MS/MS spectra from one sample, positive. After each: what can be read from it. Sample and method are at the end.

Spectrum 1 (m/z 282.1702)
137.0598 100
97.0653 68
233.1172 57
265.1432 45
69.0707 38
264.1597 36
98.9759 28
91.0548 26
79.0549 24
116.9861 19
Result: Ion formula C15H24NO4+; adduct and structure open. Confidence 0.99. Energy setting: 27.5.
Peak formulas, by exact mass: 69.0707 C5H9+; 79.0549 C6H7+; 91.0548 C7H7+ (C8H17NO4 lost); 97.0653 C6H9O+ (C9H15NO3 lost); 137.0598 C8H9O2+ (C7H15NO2 lost); 233.1172 C14H17O3+ (CH7NO lost); 264.1597 C15H22NO3+ (H2O lost); 265.1432 C15H21O4+ (NH3 lost)

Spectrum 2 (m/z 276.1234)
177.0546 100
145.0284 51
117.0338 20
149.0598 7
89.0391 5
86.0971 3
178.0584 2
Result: Ion formula C15H18NO4+; adduct and structure open. Confidence 1.00. Energy setting: 27.5.
Peak formulas, by exact mass: 89.0391 C7H5+ (C8H13NO4 lost); 117.0338 C8H5O+ (C7H13NO3 lost); 145.0284 C9H5O2+ (C6H13NO2 lost); 149.0598 C9H9O2+ (C6H9NO2 lost); 177.0546 C10H9O3+ (C5H9NO lost)

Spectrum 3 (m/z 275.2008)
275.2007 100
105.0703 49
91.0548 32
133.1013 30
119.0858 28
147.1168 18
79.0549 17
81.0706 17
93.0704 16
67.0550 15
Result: Ion formula C18H27O2+; adduct and structure open. Class: Fatty Acyls. Confidence 1.00. Energy setting: 27.5.
Peak formulas, by exact mass: 67.0550 C5H7+; 79.0549 C6H7+ (C12H20O2 lost); 81.0706 C6H9+ (C12H18O2 lost); 91.0548 C7H7+ (C11H20O2 lost); 93.0704 C7H9+ (C11H18O2 lost); 105.0703 C8H9+ (C10H18O2 lost); 119.0858 C9H11+ (C9H16O2 lost); 133.1013 C10H13+ (C8H14O2 lost); 147.1168 C11H15+ (C7H12O2 lost); 275.2007 C18H27O2+ precursor

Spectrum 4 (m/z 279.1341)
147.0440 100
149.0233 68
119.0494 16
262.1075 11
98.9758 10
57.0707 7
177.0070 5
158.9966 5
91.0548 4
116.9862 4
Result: Ion formula probably C14H19N2O4+. Confidence 0.67. Energy setting: 27.5.
Ranked candidates for C14H18N2O4 [M+H]+: NCCCC(NC(=O)C=Cc1ccc(O)cc1)C(=O)O: 0.15; NC(CCCNC(=O)C=Cc1ccc(O)cc1)C(=O)O (in silico): 0.08; none of these: 0.77
Peak formulas, by exact mass: 57.0707 C4H9+; 91.0548 C7H7+ (C7H12N2O4 lost); 119.0494 C8H7O+ (C6H12N2O3 lost); 147.0440 C9H7O2+ (C5H12N2O2 lost); 149.0233 C8H5O3+ (C6H14N2O lost); 262.1075 C14H16NO4+ (NH3 lost)

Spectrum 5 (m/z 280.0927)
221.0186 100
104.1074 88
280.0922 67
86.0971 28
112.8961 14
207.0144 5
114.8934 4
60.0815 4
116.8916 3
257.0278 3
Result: [M+Na]+, C8H20NO6P, C[N+](C)(C)CCOP(=O)([O-])OCC(O)CO, Glycero-3-phosphocholine [level 2]. Compound class: Glycerophospholipids. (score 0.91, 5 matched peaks). Energy setting: 27.5.
Peak formulas, by exact mass: 60.0815 C3H10N+ protonated trimethylamine; 86.0971 C5H12N+ (C3H8NaO6P lost); 104.1074 C5H14NO+ choline; 221.0186 C5H11NaO6P+ (C3H9N lost); 280.0922 C8H20NNaO6P+ precursor

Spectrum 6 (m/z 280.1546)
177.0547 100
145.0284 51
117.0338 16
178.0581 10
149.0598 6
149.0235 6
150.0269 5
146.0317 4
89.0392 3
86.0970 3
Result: Ion formula C15H22NO4+; adduct and structure open. Class: Cinnamic acids and derivatives. Confidence 0.93. Energy setting: 27.5.
Peak formulas, by exact mass: 117.0338 C8H5O+ (C7H17NO3 lost); 145.0284 C9H5O2+ (C6H17NO2 lost); 149.0235 C8H5O3+ (C7H17NO lost); 149.0598 C9H9O2+ (C6H13NO2 lost); 177.0547 C10H9O3+ (C5H13NO lost)

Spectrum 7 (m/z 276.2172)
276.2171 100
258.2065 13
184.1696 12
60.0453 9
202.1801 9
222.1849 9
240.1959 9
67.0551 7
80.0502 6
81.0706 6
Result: C14H30NO4+; most likely C14H29NO4 as [M+H]+. No structure assigned. Confidence 0.96. Energy setting: 27.5.
Peak formulas, by exact mass: 60.0453 C2H6NO+; 67.0551 C5H7+; 80.0502 C5H6N+ (C9H24O4 lost); 81.0706 C6H9+ (C8H21NO4 lost); 184.1696 C11H22NO+ (C3H8O3 lost); 202.1801 C11H24NO2+ (C3H6O2 lost); 222.1849 C14H24NO+ (3 H2O lost); 240.1959 C14H26NO2+ (2 H2O lost); 258.2065 C14H28NO3+ (H2O lost); 276.2171 C14H30NO4+ precursor

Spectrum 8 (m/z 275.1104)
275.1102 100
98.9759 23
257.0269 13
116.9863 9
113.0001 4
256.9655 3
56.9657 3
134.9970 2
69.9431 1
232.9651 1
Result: Unassigned. Energy setting: 27.5.

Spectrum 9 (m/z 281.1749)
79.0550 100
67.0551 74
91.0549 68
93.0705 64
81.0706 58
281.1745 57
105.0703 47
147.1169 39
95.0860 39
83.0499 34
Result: Ion formula C16H25O4+; adduct and structure open. Confidence 1.00. Energy setting: 27.5.
Peak formulas, by exact mass: 67.0551 C5H7+; 79.0550 C6H7+; 81.0706 C6H9+; 83.0499 C5H7O+ (C11H18O3 lost); 91.0549 C7H7+ (C9H18O4 lost); 93.0705 C7H9+ (C9H16O4 lost); 95.0860 C7H11+ (C9H14O4 lost); 105.0703 C8H9+ (C8H16O4 lost); 147.1169 C11H15+ (C5H10O4 lost); 281.1745 C16H25O4+ precursor

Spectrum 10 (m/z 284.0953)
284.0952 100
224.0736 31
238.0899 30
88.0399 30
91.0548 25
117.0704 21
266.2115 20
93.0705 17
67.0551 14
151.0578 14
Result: C13H18NO4S+; most likely C13H17NO4S as [M+H]+. No structure assigned. Confidence 0.72. Energy setting: 27.5.
Peak formulas, by exact mass: 67.0551 C5H7+; 88.0399 C3H6NO2+ (C10H12O2S lost); 91.0548 C7H7+ (C6H11NO4S lost); 93.0705 C7H9+ (C6H9NO4S lost); 117.0704 C9H9+ (C4H9NO4S lost); 151.0578 C9H11S+ (C4H7NO4 lost); 224.0736 C11H14NO2S+ (C2H4O2 lost); 238.0899 C12H16NO2S+ (CH2O2 lost); 284.0952 C13H18NO4S+ precursor

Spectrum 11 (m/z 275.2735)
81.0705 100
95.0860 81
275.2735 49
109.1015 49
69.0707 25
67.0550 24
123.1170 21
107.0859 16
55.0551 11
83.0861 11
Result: Ion formula C20H35+; adduct and structure open. Confidence 1.00. Energy setting: 27.5.
Ranked candidates for C20H36O [M+H-H2O]+: icosa-9,11,14-trien-8-ol, CCCCCC=CCC=CC=CC(O)CCCCCCC: 0.06; 6R,7S-Epoxy-3Z,9Z-eicosadiene, CCC=CCC1OC1CC=CCCCCCCCCCC: 0.04; none of these: 0.90
Peak formulas, by exact mass: 55.0551 C4H7+; 67.0550 C5H7+; 69.0707 C5H9+; 81.0705 C6H9+ (C14H26 lost); 83.0861 C6H11+ (C14H24 lost); 95.0860 C7H11+ (C13H24 lost); 107.0859 C8H11+ (C12H24 lost); 109.1015 C8H13+ (C12H22 lost); 123.1170 C9H15+ (C11H20 lost); 275.2735 C20H35+ precursor

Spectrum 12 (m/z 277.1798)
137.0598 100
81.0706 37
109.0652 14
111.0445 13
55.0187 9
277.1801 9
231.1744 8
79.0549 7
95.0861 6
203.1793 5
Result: Ion formula C17H25O3+; adduct and structure open. Confidence 1.00. Energy setting: 27.5.
Peak formulas, by exact mass: 55.0187 C3H3O+; 79.0549 C6H7+ (C11H18O3 lost); 81.0706 C6H9+ (C11H16O3 lost); 95.0861 C7H11+ (C10H14O3 lost); 109.0652 C7H9O+ (C10H16O2 lost); 111.0445 C6H7O2+ (C11H18O lost); 137.0598 C8H9O2+ (C9H16O lost); 203.1793 C15H23+ (C2H2O3 lost); 231.1744 C16H23O+ (CH2O2 lost); 277.1801 C17H25O3+ precursor

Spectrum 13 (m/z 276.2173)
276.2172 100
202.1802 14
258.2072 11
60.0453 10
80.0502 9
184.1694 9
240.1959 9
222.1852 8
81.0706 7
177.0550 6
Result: C14H30NO4+; most likely C14H29NO4 as [M+H]+. No structure assigned. Confidence 0.96. Energy setting: 27.5.
Peak formulas, by exact mass: 60.0453 C2H6NO+; 80.0502 C5H6N+ (C9H24O4 lost); 81.0706 C6H9+ (C8H21NO4 lost); 184.1694 C11H22NO+ (C3H8O3 lost); 202.1802 C11H24NO2+ (C3H6O2 lost); 222.1852 C14H24NO+ (3 H2O lost); 240.1959 C14H26NO2+ (2 H2O lost); 258.2072 C14H28NO3+ (H2O lost); 276.2172 C14H30NO4+ precursor

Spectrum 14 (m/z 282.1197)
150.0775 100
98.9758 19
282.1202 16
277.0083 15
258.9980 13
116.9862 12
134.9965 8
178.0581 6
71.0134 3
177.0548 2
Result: Ion formula C11H16N5O4+; adduct and structure open. Class: Purine nucleosides. Confidence 0.99. Energy setting: 27.5.
Peak formulas, by exact mass: 150.0775 C6H8N5+ (C5H8O4 lost); 282.1202 C11H16N5O4+ precursor

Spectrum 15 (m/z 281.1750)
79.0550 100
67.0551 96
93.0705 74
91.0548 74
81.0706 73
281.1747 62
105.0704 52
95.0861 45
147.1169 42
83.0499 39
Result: Ion formula C16H25O4+; adduct and structure open. Confidence 1.00. Energy setting: 27.5.
Peak formulas, by exact mass: 67.0551 C5H7+; 79.0550 C6H7+; 81.0706 C6H9+; 83.0499 C5H7O+ (C11H18O3 lost); 91.0548 C7H7+ (C9H18O4 lost); 93.0705 C7H9+ (C9H16O4 lost); 95.0861 C7H11+ (C9H14O4 lost); 105.0704 C8H9+ (C8H16O4 lost); 147.1169 C11H15+ (C5H10O4 lost); 281.1747 C16H25O4+ precursor

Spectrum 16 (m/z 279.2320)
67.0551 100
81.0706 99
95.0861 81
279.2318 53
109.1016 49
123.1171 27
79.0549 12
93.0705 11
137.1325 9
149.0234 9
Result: Ion formula C18H31O2+; adduct and structure open. Class: Fatty Acyls. Confidence 1.00. Energy setting: 27.5.
Peak formulas, by exact mass: 67.0551 C5H7+; 79.0549 C6H7+; 81.0706 C6H9+ (C12H22O2 lost); 93.0705 C7H9+ (C11H22O2 lost); 95.0861 C7H11+ (C11H20O2 lost); 109.1016 C8H13+ (C10H18O2 lost); 123.1171 C9H15+ (C9H16O2 lost); 137.1325 C10H17+ (C8H14O2 lost); 279.2318 C18H31O2+ precursor

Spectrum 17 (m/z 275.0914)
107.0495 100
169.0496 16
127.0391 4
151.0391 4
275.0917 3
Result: C15H14O5, seen as [M+H]+. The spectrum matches phloretin, O=C(CCc1ccc(O)cc1)c1c(O)cc(O)cc1O (MSI level 2). Compound class: Phenylpropanoids and polyketides > Linear 1,3-diarylpropanoids. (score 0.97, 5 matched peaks). Energy setting: 27.5.
Peak formulas, by exact mass: 107.0495 C7H7O+ hydroxybenzyl; 127.0391 C6H7O3+ (C9H8O2 lost); 151.0391 C8H7O3+ (C7H8O2 lost); 169.0496 C8H9O4+ (C7H6O lost); 275.0917 C15H15O5+ precursor

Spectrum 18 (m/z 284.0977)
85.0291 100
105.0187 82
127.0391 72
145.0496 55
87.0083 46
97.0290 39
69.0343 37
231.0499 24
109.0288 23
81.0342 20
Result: C9H18NO9+; most likely C9H14O9 as [M+NH4]+. No structure assigned. Confidence 0.97. Energy setting: 27.5.
Ranked candidates for C9H14O9 [M+NH4]+: O=C(O)CC(=O)OCC1OC(O)C(O)C(O)C1O: 0.38; none of these: 0.62
Peak formulas, by exact mass: 69.0343 C4H5O+; 81.0342 C5H5O+; 85.0291 C4H5O2+ (C5H13NO7 lost); 87.0083 C3H3O3+ (C6H15NO6 lost); 97.0290 C5H5O2+ (C4H13NO7 lost); 105.0187 C3H5O4+ (C6H13NO5 lost); 109.0288 C6H5O2+ (C3H13NO7 lost); 127.0391 C6H7O3+ (C3H11NO6 lost); 145.0496 C6H9O4+ (C3H9NO5 lost); 231.0499 C9H11O7+ (2 H2O + NH3 lost)

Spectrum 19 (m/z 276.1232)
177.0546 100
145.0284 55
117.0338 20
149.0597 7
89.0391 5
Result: Ion formula C15H18NO4+; adduct and structure open. Confidence 1.00. Energy setting: 27.5.
Peak formulas, by exact mass: 89.0391 C7H5+ (C8H13NO4 lost); 117.0338 C8H5O+ (C7H13NO3 lost); 145.0284 C9H5O2+ (C6H13NO2 lost); 149.0597 C9H9O2+ (C6H9NO2 lost); 177.0546 C10H9O3+ (C5H9NO lost)

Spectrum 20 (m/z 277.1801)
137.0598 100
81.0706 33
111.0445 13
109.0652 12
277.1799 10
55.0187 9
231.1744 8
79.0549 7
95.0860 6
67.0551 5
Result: Ion formula C17H25O3+; adduct and structure open. Confidence 1.00. Energy setting: 27.5.
Peak formulas, by exact mass: 55.0187 C3H3O+; 67.0551 C5H7+; 79.0549 C6H7+ (C11H18O3 lost); 81.0706 C6H9+ (C11H16O3 lost); 95.0860 C7H11+ (C10H14O3 lost); 109.0652 C7H9O+ (C10H16O2 lost); 111.0445 C6H7O2+ (C11H18O lost); 137.0598 C8H9O2+ (C9H16O lost); 231.1744 C16H23O+ (CH2O2 lost); 277.1799 C17H25O3+ precursor

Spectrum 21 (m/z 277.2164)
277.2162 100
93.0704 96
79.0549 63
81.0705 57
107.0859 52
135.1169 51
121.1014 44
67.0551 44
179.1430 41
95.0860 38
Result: Ion formula C18H29O2+; adduct and structure open. Confidence 1.00. Energy setting: 27.5.
Peak formulas, by exact mass: 67.0551 C5H7+; 79.0549 C6H7+ (C12H22O2 lost); 81.0705 C6H9+ (C12H20O2 lost); 93.0704 C7H9+ (C11H20O2 lost); 95.0860 C7H11+ (C11H18O2 lost); 107.0859 C8H11+ (C10H18O2 lost); 121.1014 C9H13+ (C9H16O2 lost); 135.1169 C10H15+ (C8H14O2 lost); 179.1430 C12H19O+ (C6H10O lost); 277.2162 C18H29O2+ precursor

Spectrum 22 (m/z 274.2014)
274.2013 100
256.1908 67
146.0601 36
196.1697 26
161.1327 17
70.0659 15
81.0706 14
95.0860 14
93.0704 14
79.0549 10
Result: C14H28NO4+; most likely C14H27NO4 as [M+H]+. No structure assigned. Confidence 0.84. Energy setting: 27.5.
Ranked candidates for C14H27NO4 [M+H]+: CC1NC(CCCCCC(O)CC(=O)O)CCC1O (in silico): 0.19; none of these: 0.81
Peak formulas, by exact mass: 70.0659 C4H8N+; 79.0549 C6H7+ (C8H21NO4 lost); 81.0706 C6H9+ (C8H19NO4 lost); 93.0704 C7H9+ (C7H19NO4 lost); 95.0860 C7H11+ (C7H17NO4 lost); 161.1327 C12H17+ (C2H11NO4 lost); 196.1697 C12H22NO+ (C2H6O3 lost); 256.1908 C14H26NO3+ (H2O lost); 274.2013 C14H28NO4+ precursor

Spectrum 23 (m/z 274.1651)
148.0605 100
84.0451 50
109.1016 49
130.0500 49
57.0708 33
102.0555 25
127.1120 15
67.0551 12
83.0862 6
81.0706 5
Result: Glu-C8:0, C13H23NO5, [M+H]+, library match (level 2). SMILES CCCCCCCC(=O)NC(CCC(=O)O)C(=O)O. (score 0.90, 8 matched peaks). Energy setting: 27.5.
Peak formulas, by exact mass: 57.0708 C4H9+; 67.0551 C5H7+; 84.0451 C4H6NO+ (C9H18O4 lost); 102.0555 C4H8NO2+ (C9H16O3 lost); 109.1016 C8H13+ (C5H11NO5 lost); 127.1120 C8H15O+ (C5H9NO4 lost); 130.0500 C5H8NO3+ (C8H16O2 lost); 148.0605 C5H10NO4+ (C8H14O lost)

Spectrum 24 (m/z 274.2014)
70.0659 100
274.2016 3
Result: Ion formula C14H28NO4+; adduct and structure open. Confidence 0.96. Energy setting: 27.5.
Peak formulas, by exact mass: 70.0659 C4H8N+; 274.2016 C14H28NO4+ precursor

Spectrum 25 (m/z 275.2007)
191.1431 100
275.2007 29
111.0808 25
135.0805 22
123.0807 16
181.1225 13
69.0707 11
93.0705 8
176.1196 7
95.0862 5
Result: Ion formula C18H27O2+; adduct and structure open. Confidence 1.00. Energy setting: 27.5.
Ranked candidates for C18H26O2 [M+H]+: CC(=O)C=CC=C(C)C=CC12OC1(C)CCCC2(C)C: 0.36; CC(=O)CCC=C(C)C=CC1=C(C)C(=O)CCC1(C)C: 0.17; CC(=O)CCC=C(C)C=CC1C(C)=CC(=O)CC1(C)C: 0.04; CC(=O)C=CC1(C)C(C)CCC2(C)C(C)=CC(=O)CC21: 0.04; none of these: 0.39
Peak formulas, by exact mass: 69.0707 C5H9+; 93.0705 C7H9+ (C11H18O2 lost); 95.0862 C7H11+ (C11H16O2 lost); 111.0808 C7H11O+ (C11H16O lost); 123.0807 C8H11O+ (C10H16O lost); 135.0805 C9H11O+ (C9H16O lost); 181.1225 C11H17O2+ (C7H10 lost); 191.1431 C13H19O+ (C5H8O lost); 275.2007 C18H27O2+ precursor

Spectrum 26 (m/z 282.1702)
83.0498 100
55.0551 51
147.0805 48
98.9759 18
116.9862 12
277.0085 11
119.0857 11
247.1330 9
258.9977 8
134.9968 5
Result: C15H24NO4+; most likely C15H20O4 as [M+NH4]+. No structure assigned. Confidence 0.99. Energy setting: 27.5.
Ranked candidates for C15H20O4 [M+NH4]+: CC=C(C)C(=O)OCC(C)(O)c1ccc(C)cc1O: 0.10; none of these: 0.90
Peak formulas, by exact mass: 55.0551 C4H7+; 83.0498 C5H7O+ (C10H17NO3 lost); 119.0857 C9H11+ (C6H13NO4 lost); 147.0805 C10H11O+ (C5H13NO3 lost); 247.1330 C15H19O3+ (H2O + NH3 lost)

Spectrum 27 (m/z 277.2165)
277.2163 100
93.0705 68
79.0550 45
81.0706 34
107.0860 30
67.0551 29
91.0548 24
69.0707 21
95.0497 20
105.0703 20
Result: Ion formula C18H29O2+; adduct and structure open. Confidence 1.00. Energy setting: 27.5.
Peak formulas, by exact mass: 67.0551 C5H7+; 69.0707 C5H9+; 79.0550 C6H7+ (C12H22O2 lost); 81.0706 C6H9+ (C12H20O2 lost); 91.0548 C7H7+ (C11H22O2 lost); 93.0705 C7H9+ (C11H20O2 lost); 95.0497 C6H7O+ (C12H22O lost); 105.0703 C8H9+ (C10H20O2 lost); 107.0860 C8H11+ (C10H18O2 lost); 277.2163 C18H29O2+ precursor

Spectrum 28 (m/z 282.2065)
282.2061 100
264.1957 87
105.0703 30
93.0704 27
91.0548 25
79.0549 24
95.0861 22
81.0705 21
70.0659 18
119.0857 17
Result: C16H28NO3+; most likely C16H27NO3 as [M+H]+. No structure assigned. Confidence 0.82. Energy setting: 27.5.
Peak formulas, by exact mass: 70.0659 C4H8N+; 79.0549 C6H7+; 81.0705 C6H9+; 91.0548 C7H7+ (C9H21NO3 lost); 93.0704 C7H9+ (C9H19NO3 lost); 95.0861 C7H11+ (C9H17NO3 lost); 105.0703 C8H9+ (C8H19NO3 lost); 119.0857 C9H11+ (C7H17NO3 lost); 264.1957 C16H26NO2+ (H2O lost); 282.2061 C16H28NO3+ precursor

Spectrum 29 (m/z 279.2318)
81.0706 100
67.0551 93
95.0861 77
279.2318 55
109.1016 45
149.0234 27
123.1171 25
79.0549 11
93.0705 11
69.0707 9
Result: Ion formula C18H31O2+; adduct and structure open. Class: Fatty Acyls. Confidence 1.00. Energy setting: 27.5.
Peak formulas, by exact mass: 67.0551 C5H7+; 69.0707 C5H9+; 79.0549 C6H7+; 81.0706 C6H9+ (C12H22O2 lost); 93.0705 C7H9+ (C11H22O2 lost); 95.0861 C7H11+ (C11H20O2 lost); 109.1016 C8H13+ (C10H18O2 lost); 123.1171 C9H15+ (C9H16O2 lost); 279.2318 C18H31O2+ precursor

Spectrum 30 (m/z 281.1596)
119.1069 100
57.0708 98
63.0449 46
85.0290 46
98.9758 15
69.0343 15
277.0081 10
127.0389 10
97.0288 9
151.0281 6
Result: C12H25O7+; most likely C12H24O7 as [M+H]+. No structure assigned. Class: Organooxygen compounds. Confidence 0.96. Energy setting: 27.5.
Ranked candidates for C12H24O7 [M+H]+: 2-(2-butoxyethoxy)-6-(hydroxymethyl)oxane-3,4,5-triol, CCCCOCCOC1OC(CO)C(O)C(O)C1O (in silico): 0.22; none of these: 0.78
Peak formulas, by exact mass: 57.0708 C4H9+; 63.0449 C2H7O2+; 69.0343 C4H5O+; 85.0290 C4H5O2+ (C8H20O5 lost); 97.0288 C5H5O2+ (C7H20O5 lost); 119.1069 C6H15O2+ (C6H10O5 lost); 127.0389 C6H7O3+ (C6H18O4 lost)

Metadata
Source given for the study: Sagittaria trifolia
Instrument: Q Exactive
Project: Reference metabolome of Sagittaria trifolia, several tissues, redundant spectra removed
